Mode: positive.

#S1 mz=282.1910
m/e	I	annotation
132.1021	100	C6H14NO2+
152.0567	26
86.0964	24	C5H12N+
133.1058	10
135.0294	4
153.0639	3
Result: Likely formula C12H27NO6 ([M+H]+, ion C12H28NO6+). tR 0.5 min.
Possible structures for C12H27NO6 [M+H]+ (probability): OCCOCCOCCOCCN(CCO)CCO 0.12 | OCCOCCNCCOCCOCCOCCO 0.06 | other 0.82

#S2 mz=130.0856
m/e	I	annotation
86.0962	100	C5H12N+
130.0858	56	C6H12NO2+ (precursor)
84.0801	35	C5H10N+
112.0754	22	C6H10NO+
111.0434	10
102.0940	9
111.0250	7
113.0565	5
101.0559	4
Result: Likely formula C6H11NO2 ([M+H]+, ion C6H12NO2+). tR 0.5 min.

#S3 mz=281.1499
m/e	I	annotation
136.0763	100	C8H10NO+
281.1519	42	C14H21N2O4+ (precursor)
264.1238	22	C14H18NO4+
181.0630	11
137.0772	11
182.0841	10
119.0511	8
234.0966	8
237.1317	6
181.9903	6
279.1768	6
151.0797	6
121.0658	6	C8H9O+
138.0812	6
Result: Likely formula C14H20N2O4 ([M+H]+, ion C14H21N2O4+). tR 1.3 min.

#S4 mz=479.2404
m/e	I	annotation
379.1879	100	C20H23N6O2+
228.1227	66	C11H18NO4+
207.0914	64	C14H11N2+
100.0754	29	C5H10NO+
461.2296	25	C25H29N6O3+
380.1903	25
200.1284	18	C10H18NO3+
235.0982	12	C14H11N4+
208.0949	9
462.2341	9
82.0649	8	C5H8N+
229.1265	7
182.1179	5	C10H16NO2+
224.1184	4	C14H14N3+
Result: Likely formula C25H30N6O4 ([M+H]+, ion C25H31N6O4+). tR 3.3 min.

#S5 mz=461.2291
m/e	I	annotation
207.0917	100	C14H11N2+
461.2295	95	C25H29N6O3+ (precursor)
208.0951	16
227.1379	11
180.0807	9	C13H10N+
433.2218	8
206.0833	8
192.0755	6
205.0769	5	C14H9N2+
190.0655	4	C14H8N+
179.0745	3
191.0717	2
Result: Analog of Pratosartan (CCCc1nc2c(n1Cc1ccc(-c3ccccc3-c3nn[nH]n3)cc1)C(=O)CCCC2); mass difference +34.0055, +H2O2. 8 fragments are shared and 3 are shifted. Likely C25H28N6O3, observed as [M+H]+. Likely change: two hydroxyls across a double bond. The link is tentative. May be an in-source fragment of S4. tR 3.3 min.

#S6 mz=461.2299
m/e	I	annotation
207.0912	100	C14H11N2+
459.2138	68
212.1273	58	C11H18NO3+
431.2079	25
235.0974	17	C14H11N4+
208.0948	16
180.0807	10	C13H10N+
225.1025	10	C14H13N2O+
190.0652	10	C14H8N+
210.1118	8	C11H16NO3+
184.1327	8	C10H18NO2+
252.1237	8	C14H14N5+
100.0756	7	C5H10NO+
191.0724	7
Result: Likely formula C25H28N6O3 ([M+H]+, ion C25H29N6O3+). tR 3.8 min.

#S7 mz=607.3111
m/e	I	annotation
589.3044	100	C33H41N4O6+
590.3025	48
301.1512	38	C12H21N4O5+
464.2164	35	C26H30N3O5+
333.1833	20
607.3073	20	C33H43N4O7+ (precursor)
465.2233	20	C26H31N3O5+•
305.1546	19	C21H21O2+
348.2092	16	C24H28O2+•
166.0851	14	C7H10N4O+•
180.1025	14	C10H14NO2+
133.0859	13
287.1407	13	C16H19N2O3+
273.1672	12
Result: Likely formula C33H42N4O7 ([M+H]+, ion C33H43N4O7+). Likely class: Tetrapyrroles and derivatives. tR 4.2 min.

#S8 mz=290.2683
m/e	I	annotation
290.2688	100	C16H36NO3+ (precursor)
242.2479	42	C15H32NO+
243.2570	6
107.0617	5
228.2204	4
226.0740	4
118.0902	4
133.1007	4	C10H13+
259.1507	4
272.2600	4	C16H34NO2+
85.1006	4	C6H13+
159.0767	4
257.2023	4
204.0756	4
Result: Ion formula C16H36NO3+; adduct and structure open. tR 5.0 min.

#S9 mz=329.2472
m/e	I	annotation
121.0649	100	C8H9O+
311.2364	34	C22H31O+
177.1640	26	C13H21+
329.2500	26	C22H33O2+ (precursor)
147.0801	14	C10H11O+
95.0854	10	C7H11+
122.0693	9
135.1184	8
109.1025	8
271.2092	8
312.2380	8
203.1783	7	C15H23+
189.1625	5
215.1413	5
Result: Ion formula C22H33O2+; adduct and structure open. Likely class: Steroids and steroid derivatives. tR 5.3 min.

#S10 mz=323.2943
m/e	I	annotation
323.2939	100	C21H39O2+ (precursor)
95.0857	18	C7H11+
81.0698	16	C6H9+
135.1174	16	C10H15+
121.1018	15	C9H13+
287.2748	15	C21H35+
87.0443	15	C4H7O2+
305.2807	15
109.1010	13	C8H13+
83.0850	10	C6H11+
321.2391	9
123.1157	8
111.1175	8	C8H15+
137.1326	7	C10H17+
Result: Ion formula C21H39O2+; adduct and structure open. tR 6.6 min.

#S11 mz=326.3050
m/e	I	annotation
326.3048	100	C20H40NO2+ (precursor)
95.0859	22	C7H11+
308.2971	12
207.2113	11	C15H27+
109.1006	10	C8H13+
81.0697	7	C6H9+
309.2863	7
97.1007	7	C7H13+
137.1336	5
121.1001	5
151.1504	5
123.1159	4	C9H15+
323.8867	3
111.1163	3	C8H15+
Result: Ion formula C20H40NO2+; adduct and structure open. tR 6.9 min.

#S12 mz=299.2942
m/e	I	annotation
95.0854	100	C7H11+
109.1019	63	C8H13+
81.0702	51	C6H9+
83.0856	49	C6H11+
137.1331	31	C10H17+
111.1162	30	C8H15+
165.1638	19
281.2832	15	C19H37O+
123.1157	14
263.2648	13
125.1317	13	C9H17+
97.0993	11
83.9474	9
227.2396	9
Result: Ion formula C19H39O2+; adduct and structure open. tR 7.0 min.

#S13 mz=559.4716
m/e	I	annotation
279.2321	100	C18H31O2+
137.1319	20	C10H17+
280.2333	20
95.0851	18	C7H11+
123.1184	18
538.5211	10
209.1576	9
300.2921	9
195.0386	9
243.2114	9	C18H27+
97.1012	8	C7H13+
151.1465	8
81.0704	7	C6H9+
98.9830	7
Result: Ion formula C36H63O4+; adduct and structure open. tR 9.5 min.

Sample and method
Organism: Homo sapiens
MS platform: maXis impact HD
Sample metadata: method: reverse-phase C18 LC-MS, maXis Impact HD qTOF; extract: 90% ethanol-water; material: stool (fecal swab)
Project: American Gut Phase 1 - Metabolomics
Accession: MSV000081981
